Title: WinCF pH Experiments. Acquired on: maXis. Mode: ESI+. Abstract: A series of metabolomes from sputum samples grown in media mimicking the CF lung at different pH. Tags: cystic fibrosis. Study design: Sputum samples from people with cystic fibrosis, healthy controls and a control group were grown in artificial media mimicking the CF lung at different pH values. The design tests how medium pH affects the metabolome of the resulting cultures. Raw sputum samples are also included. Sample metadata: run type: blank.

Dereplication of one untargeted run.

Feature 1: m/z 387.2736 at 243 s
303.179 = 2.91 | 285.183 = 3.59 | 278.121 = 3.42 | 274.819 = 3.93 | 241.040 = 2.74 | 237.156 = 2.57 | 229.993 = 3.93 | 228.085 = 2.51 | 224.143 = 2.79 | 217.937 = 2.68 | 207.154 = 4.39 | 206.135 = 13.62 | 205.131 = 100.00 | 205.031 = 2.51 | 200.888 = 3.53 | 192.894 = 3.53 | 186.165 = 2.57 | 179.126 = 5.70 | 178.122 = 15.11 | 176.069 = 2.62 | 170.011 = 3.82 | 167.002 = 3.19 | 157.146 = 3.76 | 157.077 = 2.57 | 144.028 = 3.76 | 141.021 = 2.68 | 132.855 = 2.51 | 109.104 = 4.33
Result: The ion is C20H36N4NaO2+.
Peak formulas, by exact mass: m/z 178.122 C11H16NO+ | m/z 205.131 C10H18N2NaO+ loss of C10H18N2O

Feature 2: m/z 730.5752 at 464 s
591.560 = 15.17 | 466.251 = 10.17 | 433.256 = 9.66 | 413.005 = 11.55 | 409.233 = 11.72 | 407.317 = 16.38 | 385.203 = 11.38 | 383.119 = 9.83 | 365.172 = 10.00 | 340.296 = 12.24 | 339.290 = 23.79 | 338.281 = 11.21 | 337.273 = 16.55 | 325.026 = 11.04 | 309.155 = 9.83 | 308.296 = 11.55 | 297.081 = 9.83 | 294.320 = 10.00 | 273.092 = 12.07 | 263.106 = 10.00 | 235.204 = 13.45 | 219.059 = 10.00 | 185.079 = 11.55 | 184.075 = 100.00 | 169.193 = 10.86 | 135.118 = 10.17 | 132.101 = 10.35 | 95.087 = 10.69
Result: Tentative composition C41H81NO7P+. Class: Glycerophospholipids.
Peak formulas, by exact mass: m/z 132.101 C6H14NO2+ | m/z 184.075 C12H10NO+ | m/z 235.204 C16H27O+ | m/z 308.296 C20H38NO+ | m/z 337.273 C21H37O3+ | m/z 338.281 C17H41NO3P+ | m/z 339.290 C21H39O3+ | m/z 365.172 C16H30O7P+ | m/z 407.317 C25H43O4+ | m/z 409.233 C19H38O7P+

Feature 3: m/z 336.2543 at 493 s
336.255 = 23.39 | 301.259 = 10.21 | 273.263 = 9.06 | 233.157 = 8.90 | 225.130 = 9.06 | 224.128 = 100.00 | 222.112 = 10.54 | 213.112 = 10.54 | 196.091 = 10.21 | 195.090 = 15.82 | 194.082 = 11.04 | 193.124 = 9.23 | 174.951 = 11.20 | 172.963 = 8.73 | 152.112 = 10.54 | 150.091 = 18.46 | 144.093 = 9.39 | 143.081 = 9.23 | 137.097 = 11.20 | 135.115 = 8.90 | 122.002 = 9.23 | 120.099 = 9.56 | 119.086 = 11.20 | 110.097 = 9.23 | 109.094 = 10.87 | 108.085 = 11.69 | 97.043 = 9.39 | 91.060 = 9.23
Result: The ion is C20H34NO3+.
Peak formulas, by exact mass: m/z 110.097 C7H12N+ | m/z 119.086 C9H11+ | m/z 137.097 C9H13O+ loss of C11H21NO2 | m/z 150.091 C9H12NO+ loss of C11H22O2 | m/z 195.090 C10H13NO3+• | m/z 222.112 C12H16NO3+ loss of C8H18 | m/z 224.128 C12H18NO3+ loss of C8H16 | m/z 336.255 C20H34NO3+ (precursor)

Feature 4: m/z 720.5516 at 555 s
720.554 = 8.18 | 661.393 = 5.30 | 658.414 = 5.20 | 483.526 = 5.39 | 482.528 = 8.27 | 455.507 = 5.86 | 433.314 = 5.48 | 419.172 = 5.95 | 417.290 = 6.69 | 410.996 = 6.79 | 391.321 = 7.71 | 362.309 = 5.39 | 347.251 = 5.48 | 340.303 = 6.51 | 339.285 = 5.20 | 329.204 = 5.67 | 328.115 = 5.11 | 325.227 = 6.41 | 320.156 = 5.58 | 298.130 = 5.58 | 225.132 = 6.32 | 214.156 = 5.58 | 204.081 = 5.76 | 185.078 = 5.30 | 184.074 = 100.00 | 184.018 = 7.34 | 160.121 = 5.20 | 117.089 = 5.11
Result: Fragments are those of a phosphatidylcholine. Mass fits PC 31:0, C39H78NO8P, as [M+H]+.
Peak formulas, by exact mass: m/z 184.074 C5H15NO4P+ | m/z 204.081 C15H10N+ | m/z 391.321 C25H43O3+ | m/z 482.528 C32H68NO+ | m/z 720.554 C39H79NO8P+ (precursor)

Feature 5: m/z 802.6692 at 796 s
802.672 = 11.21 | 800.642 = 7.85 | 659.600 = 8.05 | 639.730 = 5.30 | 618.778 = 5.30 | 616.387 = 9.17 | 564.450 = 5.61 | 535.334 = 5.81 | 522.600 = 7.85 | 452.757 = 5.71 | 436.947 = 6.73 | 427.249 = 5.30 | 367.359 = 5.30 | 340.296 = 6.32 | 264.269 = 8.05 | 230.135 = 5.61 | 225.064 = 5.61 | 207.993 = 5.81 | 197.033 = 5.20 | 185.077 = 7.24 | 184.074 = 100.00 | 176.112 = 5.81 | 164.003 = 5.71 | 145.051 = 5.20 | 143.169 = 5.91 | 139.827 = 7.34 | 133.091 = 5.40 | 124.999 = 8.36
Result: ether phosphatidylcholine; PC O-38:1; C46H92NO7P; [M+H]+.
Peak formulas, by exact mass: m/z 124.999 C2H6O4P+ | m/z 184.074 C5H15NO4P+ | m/z 264.269 C18H34N+ | m/z 659.600 C43H79O4+ loss of C3H14NO3P | m/z 802.672 C46H93NO7P+ (precursor)
